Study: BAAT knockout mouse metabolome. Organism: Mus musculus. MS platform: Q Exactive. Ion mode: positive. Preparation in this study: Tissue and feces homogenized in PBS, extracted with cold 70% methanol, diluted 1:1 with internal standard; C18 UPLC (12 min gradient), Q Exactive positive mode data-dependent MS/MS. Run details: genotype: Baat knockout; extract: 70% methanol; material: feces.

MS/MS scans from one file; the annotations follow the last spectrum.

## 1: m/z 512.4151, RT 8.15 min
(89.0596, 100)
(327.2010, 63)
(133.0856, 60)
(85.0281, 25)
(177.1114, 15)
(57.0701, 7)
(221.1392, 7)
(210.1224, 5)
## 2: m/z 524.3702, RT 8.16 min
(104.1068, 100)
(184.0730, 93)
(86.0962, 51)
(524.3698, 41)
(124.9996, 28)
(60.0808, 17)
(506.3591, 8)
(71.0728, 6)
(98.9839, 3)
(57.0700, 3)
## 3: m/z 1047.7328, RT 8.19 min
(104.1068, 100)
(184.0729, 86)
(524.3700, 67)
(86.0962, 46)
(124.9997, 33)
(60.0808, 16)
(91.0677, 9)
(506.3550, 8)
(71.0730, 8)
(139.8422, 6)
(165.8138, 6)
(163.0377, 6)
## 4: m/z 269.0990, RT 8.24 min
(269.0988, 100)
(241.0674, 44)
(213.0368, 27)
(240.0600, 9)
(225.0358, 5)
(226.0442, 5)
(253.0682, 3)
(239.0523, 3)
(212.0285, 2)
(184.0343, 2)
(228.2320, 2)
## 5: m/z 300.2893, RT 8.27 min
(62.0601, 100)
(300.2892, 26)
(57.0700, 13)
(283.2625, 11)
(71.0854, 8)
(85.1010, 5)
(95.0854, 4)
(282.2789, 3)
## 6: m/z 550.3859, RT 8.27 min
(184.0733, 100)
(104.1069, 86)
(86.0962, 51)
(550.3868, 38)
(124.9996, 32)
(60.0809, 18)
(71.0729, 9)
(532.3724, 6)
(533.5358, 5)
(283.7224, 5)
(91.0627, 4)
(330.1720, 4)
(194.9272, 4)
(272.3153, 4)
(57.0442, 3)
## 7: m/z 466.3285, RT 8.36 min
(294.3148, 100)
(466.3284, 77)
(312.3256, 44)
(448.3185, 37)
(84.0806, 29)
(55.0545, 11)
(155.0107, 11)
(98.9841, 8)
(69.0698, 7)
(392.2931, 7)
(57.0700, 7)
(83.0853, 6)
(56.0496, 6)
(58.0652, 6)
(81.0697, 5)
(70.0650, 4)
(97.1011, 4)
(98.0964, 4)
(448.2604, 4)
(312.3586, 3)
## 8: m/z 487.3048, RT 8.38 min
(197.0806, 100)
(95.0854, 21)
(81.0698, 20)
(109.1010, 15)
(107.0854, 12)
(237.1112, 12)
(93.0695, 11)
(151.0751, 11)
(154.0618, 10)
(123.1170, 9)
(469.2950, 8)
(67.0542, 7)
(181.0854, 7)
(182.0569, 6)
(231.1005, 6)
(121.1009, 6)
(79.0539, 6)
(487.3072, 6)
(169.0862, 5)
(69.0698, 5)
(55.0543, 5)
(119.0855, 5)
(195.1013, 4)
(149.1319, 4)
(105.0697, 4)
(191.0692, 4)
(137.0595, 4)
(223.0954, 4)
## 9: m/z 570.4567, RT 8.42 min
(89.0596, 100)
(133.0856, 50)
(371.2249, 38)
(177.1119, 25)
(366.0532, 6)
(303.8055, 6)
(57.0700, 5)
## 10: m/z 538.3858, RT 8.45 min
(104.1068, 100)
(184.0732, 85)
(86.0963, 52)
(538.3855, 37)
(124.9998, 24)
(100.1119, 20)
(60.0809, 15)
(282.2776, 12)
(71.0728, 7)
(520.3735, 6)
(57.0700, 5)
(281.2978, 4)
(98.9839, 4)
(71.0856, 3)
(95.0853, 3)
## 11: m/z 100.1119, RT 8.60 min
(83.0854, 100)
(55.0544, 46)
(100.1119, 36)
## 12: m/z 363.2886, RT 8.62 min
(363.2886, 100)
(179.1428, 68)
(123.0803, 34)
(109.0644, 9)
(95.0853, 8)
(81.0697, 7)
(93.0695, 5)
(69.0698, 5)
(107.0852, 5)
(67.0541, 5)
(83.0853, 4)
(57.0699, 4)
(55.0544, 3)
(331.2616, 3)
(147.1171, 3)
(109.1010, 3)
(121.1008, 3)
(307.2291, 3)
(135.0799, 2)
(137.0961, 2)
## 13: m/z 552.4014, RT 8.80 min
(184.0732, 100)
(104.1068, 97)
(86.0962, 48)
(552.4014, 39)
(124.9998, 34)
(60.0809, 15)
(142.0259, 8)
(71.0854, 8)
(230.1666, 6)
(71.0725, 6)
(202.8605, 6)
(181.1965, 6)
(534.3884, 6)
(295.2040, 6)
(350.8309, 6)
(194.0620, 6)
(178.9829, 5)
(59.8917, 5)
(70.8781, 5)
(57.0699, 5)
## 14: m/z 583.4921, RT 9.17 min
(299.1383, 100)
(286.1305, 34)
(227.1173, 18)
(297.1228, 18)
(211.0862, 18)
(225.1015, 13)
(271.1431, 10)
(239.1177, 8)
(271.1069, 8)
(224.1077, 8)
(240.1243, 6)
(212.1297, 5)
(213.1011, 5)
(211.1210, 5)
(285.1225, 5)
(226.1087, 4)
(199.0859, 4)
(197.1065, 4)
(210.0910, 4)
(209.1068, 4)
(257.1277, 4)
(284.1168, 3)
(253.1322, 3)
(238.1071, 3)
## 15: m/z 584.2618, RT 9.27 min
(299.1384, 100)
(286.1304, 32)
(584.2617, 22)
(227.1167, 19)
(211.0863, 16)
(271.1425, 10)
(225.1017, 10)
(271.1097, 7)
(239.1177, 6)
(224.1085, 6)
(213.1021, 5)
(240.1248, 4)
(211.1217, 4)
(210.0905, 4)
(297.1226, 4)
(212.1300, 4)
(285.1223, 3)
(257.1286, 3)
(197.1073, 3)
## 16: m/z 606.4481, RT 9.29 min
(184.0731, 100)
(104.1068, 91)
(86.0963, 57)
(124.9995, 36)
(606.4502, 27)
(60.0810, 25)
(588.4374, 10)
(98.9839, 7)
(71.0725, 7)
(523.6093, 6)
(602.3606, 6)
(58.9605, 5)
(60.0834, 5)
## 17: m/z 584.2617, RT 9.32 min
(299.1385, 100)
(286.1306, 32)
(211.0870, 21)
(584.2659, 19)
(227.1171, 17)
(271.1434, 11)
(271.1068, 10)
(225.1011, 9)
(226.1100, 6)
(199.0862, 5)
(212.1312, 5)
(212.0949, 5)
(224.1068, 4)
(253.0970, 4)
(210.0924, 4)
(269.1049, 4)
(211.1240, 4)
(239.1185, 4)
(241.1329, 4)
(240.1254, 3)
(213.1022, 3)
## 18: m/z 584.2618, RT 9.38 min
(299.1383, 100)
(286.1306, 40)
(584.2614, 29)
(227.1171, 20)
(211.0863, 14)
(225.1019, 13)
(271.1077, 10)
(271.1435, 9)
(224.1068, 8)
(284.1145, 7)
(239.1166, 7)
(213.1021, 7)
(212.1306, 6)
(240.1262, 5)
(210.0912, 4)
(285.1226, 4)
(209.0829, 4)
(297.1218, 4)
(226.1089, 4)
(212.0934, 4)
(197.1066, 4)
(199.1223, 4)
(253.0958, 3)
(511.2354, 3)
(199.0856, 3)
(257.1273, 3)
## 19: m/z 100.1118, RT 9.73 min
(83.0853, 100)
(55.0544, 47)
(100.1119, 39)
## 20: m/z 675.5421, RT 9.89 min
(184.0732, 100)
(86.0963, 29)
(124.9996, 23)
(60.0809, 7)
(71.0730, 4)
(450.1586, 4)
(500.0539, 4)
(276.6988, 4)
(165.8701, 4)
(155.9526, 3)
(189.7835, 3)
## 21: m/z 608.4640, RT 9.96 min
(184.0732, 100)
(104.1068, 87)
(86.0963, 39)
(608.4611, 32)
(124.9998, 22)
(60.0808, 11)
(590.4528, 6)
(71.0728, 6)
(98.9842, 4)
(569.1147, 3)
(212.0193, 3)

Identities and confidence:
1 (512.4151): C26H58NO8+; most likely C26H54O8 as [M+NH4]+. No structure assigned. Class: Organooxygen compounds.
Peaks: 57.0701 C4H9+; 85.0281 C4H5O2+; 89.0596 C4H9O2+; 133.0856 C6H13O3+; 177.1114 C8H17O4+; 327.2010 C14H31O8+ loss of C12H27N
Structure candidates for C26H54O8 [M+NH4]+, most likely first: 30% Dodecylheptaglycol, CCCCCCCCCCCCOCCOCCOCCOCCOCCOCCOCCO; 5% CCCCCCCCCCC(C)OCCOCCOCCOCCOCCOCCOCCO (in silico); 65% something else
2 (524.3702): Level 3: LPC 18:0 | C26H54NO7P | [M+H]+.
Peaks: 60.0808 C3H10N+; 86.0962 C5H12N+; 104.1068 C5H14NO+; 124.9996 C2H6O4P+; 184.0730 C5H15NO4P+; 506.3591 C26H53NO6P+ loss of H2O; 524.3698 C26H55NO7P+ precursor
3 (1047.7328): The ion is C52H109N2O14P2+. Class: Glycerophospholipids.
Peaks: 60.0808 C3H10N+; 86.0962 C5H12N+; 104.1068 C5H14NO+; 124.9997 C2H6O4P+; 163.0377 C9H7O3+; 184.0729 C5H15NO4P+
4 (269.0990): 2,4-Diethyl-thioxanthen-9-one, CCc1cc(CC)c2sc3ccccc3c(=O)c2c1; C17H16OS, [M+H]+. No standard was run.
Peaks: 213.0368 C13H9OS+ loss of C4H8; 225.0358 C14H9OS+ loss of C3H8; 226.0442 C14H10OS+•; 239.0523 C15H11OS+ loss of C2H6; 240.0600 C15H12OS+•; 241.0674 C15H13OS+ loss of C2H4; 253.0682 C16H13OS+ loss of CH4; 269.0988 C17H17OS+ precursor
Structure candidates for C17H16OS [M+H]+, most likely first: 96% 2,4-Diethyl-thioxanthen-9-one, CCc1cc(CC)c2sc3ccccc3c(=O)c2c1; 4% something else
5 (300.2893): Palmitoylethanolamide, C18H37NO2, [M+H]+, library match (level 2). SMILES CCCCCCCCCCCCCCCC(=O)NCCO Branching and double-bond position are not determined by this spectrum.
Peaks: 57.0700 C4H9+; 62.0601 C2H8NO+; 71.0854 C5H11+; 85.1010 C6H13+; 95.0854 C7H11+; 282.2789 C18H36NO+ loss of H2O; 283.2625 C18H35O2+ loss of NH3; 300.2892 C18H38NO2+ precursor
6 (550.3859): [M+H]+ of LPC 20:1, C28H56NO7P (rule-based lipid annotation).
Peaks: 60.0809 C3H10N+; 86.0962 C5H12N+; 104.1069 C5H14NO+; 124.9996 C2H6O4P+; 184.0733 C5H15NO4P+; 550.3868 C28H57NO7P+ precursor
7 (466.3285): C23H49NO6P+; most likely C23H48NO6P as [M+H]+. No structure assigned.
Peaks: 55.0545 C4H7+; 56.0496 C3H6N+; 57.0700 C4H9+; 58.0652 C3H8N+; 69.0698 C5H9+; 70.0650 C4H8N+; 81.0697 C6H9+; 83.0853 C6H11+; 84.0806 C5H10N+; 97.1011 C7H13+; 98.9841 H4O4P+; 155.0107 C3H8O5P+; 294.3148 C20H40N+ loss of C3H9O6P; 312.3256 C20H42NO+ loss of C3H7O5P; 392.2931 C20H43NO4P+ loss of C3H6O2; 448.3185 C23H47NO5P+ loss of H2O; 466.3284 C23H49NO6P+ precursor
8 (487.3048): The ion is C29H43O6+.
Peaks: 55.0543 C4H7+; 67.0542 C5H7+; 69.0698 C5H9+; 79.0539 C6H7+; 81.0698 C6H9+; 93.0695 C7H9+; 95.0854 C7H11+; 105.0697 C8H9+; 107.0854 C8H11+; 109.1010 C8H13+; 119.0855 C9H11+; 121.1009 C9H13+; 123.1170 C9H15+; 137.0595 C8H9O2+; 149.1319 C11H17+; 151.0751 C9H11O2+; 169.0862 C9H13O3+; 181.0854 C10H13O3+; 191.0692 C11H11O3+; 195.1013 C11H15O3+; 197.0806 C10H13O4+; 223.0954 C12H15O4+; 231.1005 C14H15O3+; 237.1112 C13H17O4+; 469.2950 C29H41O5+ loss of H2O; 487.3072 C29H43O6+ precursor
9 (570.4567): C29H64NO9+; most likely C29H60O9 as [M+NH4]+. No structure assigned.
Peaks: 57.0700 C4H9+; 89.0596 C4H9O2+; 133.0856 C6H13O3+; 177.1119 C8H17O4+
Structure candidates for C29H60O9 [M+NH4]+, most likely first: 26% CCCCCCCCCCCC(C)OCCOCCOCCOCCOCCOCCOCCOCCO; 14% CCCCCCCCCCCCCOCCOCCOCCOCCOCCOCCOCCOCCO; 4% CCCCCCCCCCC(CC)OCCOCCOCCOCCOCCOCCOCCOCCO (in silico); 3% CCCCCCC(CCCCCC)OCCOCCOCCOCCOCCOCCOCCOCCO (in silico); 53% something else
10 (538.3858): Fragments are those of a lysophosphatidylcholine. Mass fits LPC 19:0, C27H56NO7P, as [M+H]+.
Peaks: 57.0700 C4H9+; 60.0809 C3H10N+; 86.0963 C5H12N+; 100.1119 C6H14N+; 104.1068 C5H14NO+; 124.9998 C2H6O4P+; 184.0732 C5H15NO4P+; 282.2776 C18H36NO+; 520.3735 C27H55NO6P+ loss of H2O; 538.3855 C27H57NO7P+ precursor
11 (100.1119): The ion is C6H14N+.
Peaks: 55.0544 C4H7+ loss of C2H7N; 83.0854 C6H11+ loss of NH3; 100.1119 C6H14N+ precursor
12 (363.2886): The ion is C23H39O3+. Class: Fatty Acyls.
Peaks: 55.0544 C4H7+; 57.0699 C4H9+; 67.0541 C5H7+; 69.0698 C5H9+; 81.0697 C6H9+; 83.0853 C6H11+; 93.0695 C7H9+; 95.0853 C7H11+; 107.0852 C8H11+; 109.0644 C7H9O+; 109.1010 C8H13+; 121.1008 C9H13+; 123.0803 C8H11O+; 147.1171 C11H15+; 179.1428 C12H19O+ loss of C11H20O2; 331.2616 C22H35O2+ loss of CH4O; 363.2886 C23H39O3+ precursor
13 (552.4014): Fragments are those of a lysophosphatidylcholine. Mass fits LPC 20:0, C28H58NO7P, as [M+H]+.
Peaks: 57.0699 C4H9+; 60.0809 C3H10N+; 71.0854 C5H11+; 86.0962 C5H12N+; 104.1068 C5H14NO+; 124.9998 C2H6O4P+; 142.0259 C2H9NO4P+; 184.0732 C5H15NO4P+; 295.2040 C21H27O+; 552.4014 C28H59NO7P+ precursor
14 (583.4921): No confident match or formula.
15 (584.2618): Unassigned.
16 (606.4481): [M+H]+ of LPC 24:1, C32H64NO7P (rule-based lipid annotation).
Peaks: 60.0810 C3H10N+; 86.0963 C5H12N+; 98.9839 H4O4P+; 104.1068 C5H14NO+; 124.9995 C2H6O4P+; 184.0731 C5H15NO4P+; 588.4374 C32H63NO6P+ loss of H2O; 606.4502 C32H65NO7P+ precursor
17 (584.2617): Unassigned.
18 (584.2618): No annotation.
19 (100.1118): The ion is C6H14N+.
Peaks: 55.0544 C4H7+ loss of C2H7N; 83.0853 C6H11+ loss of NH3; 100.1119 C6H14N+ precursor
20 (675.5421): sphingomyelin; SM 32:1;O2; C37H75N2O6P; [M+H]+.
Peaks: 60.0809 C3H10N+; 86.0963 C5H12N+; 124.9996 C2H6O4P+; 184.0732 C5H15NO4P+
21 (608.4640): [M+H]+ of LPC 24:0, C32H66NO7P (rule-based lipid annotation).
Peaks: 60.0808 C3H10N+; 86.0963 C5H12N+; 104.1068 C5H14NO+; 124.9998 C2H6O4P+; 184.0732 C5H15NO4P+; 590.4528 C32H65NO6P+ loss of H2O; 608.4611 C32H67NO7P+ precursor
